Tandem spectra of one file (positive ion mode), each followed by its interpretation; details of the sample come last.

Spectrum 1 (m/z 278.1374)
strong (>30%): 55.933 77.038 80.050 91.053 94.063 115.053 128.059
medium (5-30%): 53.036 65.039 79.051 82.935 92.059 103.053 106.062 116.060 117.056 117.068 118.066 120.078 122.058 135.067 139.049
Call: Ion C15H20NO4+, likely [M+H]+ of C15H19NO4; structure open. (p = 0.90). It comes off at 0.8 min.
Assigned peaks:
65.039 C5H5+
77.038 C6H5+
80.050 C5H6N+ (C10H14O4 lost)
91.053 C7H7+ (C8H13NO4 lost)
103.053 C8H7+ (C7H13NO4 lost)
115.053 C9H7+ (C6H13NO4 lost)
118.066 C8H8N+ (C7H12O4 lost)
122.058 C7H8NO+ (C8H12O3 lost)

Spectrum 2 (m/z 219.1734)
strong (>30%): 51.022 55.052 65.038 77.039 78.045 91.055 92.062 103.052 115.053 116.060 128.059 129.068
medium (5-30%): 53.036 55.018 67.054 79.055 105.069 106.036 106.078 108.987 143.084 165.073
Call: Composition C15H23O+; not identified further. (p = 0.99). It comes off at 1.7 min.
Assigned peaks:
51.022 C4H3+ (C11H20O lost)
55.018 C3H3O+ (C12H20 lost)
65.038 C5H5+ (C10H18O lost)
67.054 C5H7+ (C10H16O lost)
77.039 C6H5+ (C9H18O lost)
79.055 C6H7+ (C9H16O lost)
91.055 C7H7+ (C8H16O lost)
103.052 C8H7+ (C7H16O lost)
105.069 C8H9+ (C7H14O lost)
115.053 C9H7+ (C6H16O lost)

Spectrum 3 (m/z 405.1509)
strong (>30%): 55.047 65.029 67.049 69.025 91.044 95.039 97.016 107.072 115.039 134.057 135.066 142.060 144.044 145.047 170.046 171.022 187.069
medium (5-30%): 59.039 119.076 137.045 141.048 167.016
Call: Unknown. It comes off at 1.4 min.

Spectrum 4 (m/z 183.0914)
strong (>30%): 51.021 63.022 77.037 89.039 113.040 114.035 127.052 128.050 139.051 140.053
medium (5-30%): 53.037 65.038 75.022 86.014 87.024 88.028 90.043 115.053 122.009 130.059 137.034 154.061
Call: Ion C12H11N2+, likely [M+H]+ of C12H10N2; structure open. (p = 0.96). It comes off at 1.7 min.
Assigned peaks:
51.021 C4H3+ (C8H8N2 lost)
53.037 C4H5+ (C8H6N2 lost)
63.022 C5H3+ (C7H8N2 lost)
65.038 C5H5+ (C7H6N2 lost)
77.037 C6H5+ (C6H6N2 lost)
89.039 C7H5+ (C5H6N2 lost)
113.040 C9H5+ (C3H6N2 lost)
115.053 C9H7+ (C3H4N2 lost)
128.050 C9H6N+ (C3H5N lost)
Chance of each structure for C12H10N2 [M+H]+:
0.07 5,10-dihydrophenazine, c1ccc2c(c1)Nc1ccccc1N2
0.05 9H-carbazol-3-amine, Nc1ccc2[nH]c3ccccc3c2c1
0.88 other

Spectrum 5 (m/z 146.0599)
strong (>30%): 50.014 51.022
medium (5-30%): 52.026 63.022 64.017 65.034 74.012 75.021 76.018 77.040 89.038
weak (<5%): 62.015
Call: Composition C9H8NO+; not identified further. (p = 1.00). It comes off at 1.0 min.
Assigned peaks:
51.022 C4H3+ (C5H5NO lost)
63.022 C5H3+ (C4H5NO lost)
64.017 C4H2N+ (C5H6O lost)
77.040 C6H5+ (C3H3NO lost)
89.038 C7H5+ (C2H3NO lost)

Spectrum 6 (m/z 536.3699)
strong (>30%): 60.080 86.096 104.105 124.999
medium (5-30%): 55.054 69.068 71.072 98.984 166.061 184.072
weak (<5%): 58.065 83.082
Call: [M+H]+ of LPC 19:1, C27H54NO7P. (p = 0.95). It comes off at 2.3 min.
Assigned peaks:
55.054 C4H7+
58.065 C3H8N+
60.080 C3H10N+
69.068 C5H9+
86.096 C5H12N+
98.984 H4O4P+
104.105 C5H14NO+
124.999 C2H6O4P+
166.061 C5H13NO3P+
184.072 C5H15NO4P+

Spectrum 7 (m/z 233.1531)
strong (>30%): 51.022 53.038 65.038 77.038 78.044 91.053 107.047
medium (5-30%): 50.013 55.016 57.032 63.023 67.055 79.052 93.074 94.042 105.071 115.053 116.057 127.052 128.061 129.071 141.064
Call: Ion C15H21O2+, likely [M+H]+ of C15H20O2; structure open. (p = 0.93). It comes off at 2.2 min.
Assigned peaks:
51.022 C4H3+ (C11H18O2 lost)
53.038 C4H5+ (C11H16O2 lost)
57.032 C3H5O+ (C12H16O lost)
63.023 C5H3+ (C10H18O2 lost)
65.038 C5H5+ (C10H16O2 lost)
67.055 C5H7+ (C10H14O2 lost)
77.038 C6H5+ (C9H16O2 lost)
79.052 C6H7+ (C9H14O2 lost)
91.053 C7H7+ (C8H14O2 lost)
115.053 C9H7+ (C6H14O2 lost)

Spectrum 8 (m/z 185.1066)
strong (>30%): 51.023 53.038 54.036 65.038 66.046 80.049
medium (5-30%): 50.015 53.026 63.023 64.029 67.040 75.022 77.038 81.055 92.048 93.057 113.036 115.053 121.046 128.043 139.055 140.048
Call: Ion C12H13N2+, likely [M+H]+ of C12H12N2; structure open. (p = 0.97). It comes off at 1.8 min.
Assigned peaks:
51.023 C4H3+ (C8H10N2 lost)
53.038 C4H5+ (C8H8N2 lost)
63.023 C5H3+ (C7H10N2 lost)
65.038 C5H5+ (C7H8N2 lost)
77.038 C6H5+ (C6H8N2 lost)
80.049 C5H6N+ (C7H7N lost)
92.048 C6H6N+ (C6H7N lost)
115.053 C9H7+ (C3H6N2 lost)
139.055 C11H7+ (CH6N2 lost)
140.048 C10H6N+ (C2H7N lost)

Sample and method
Organism: Antarctic bacteria
Acquired on: Agilent QTOF
Preparation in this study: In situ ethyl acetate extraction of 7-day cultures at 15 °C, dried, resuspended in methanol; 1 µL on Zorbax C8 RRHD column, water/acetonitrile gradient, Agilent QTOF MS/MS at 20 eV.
Medium: ES
Project: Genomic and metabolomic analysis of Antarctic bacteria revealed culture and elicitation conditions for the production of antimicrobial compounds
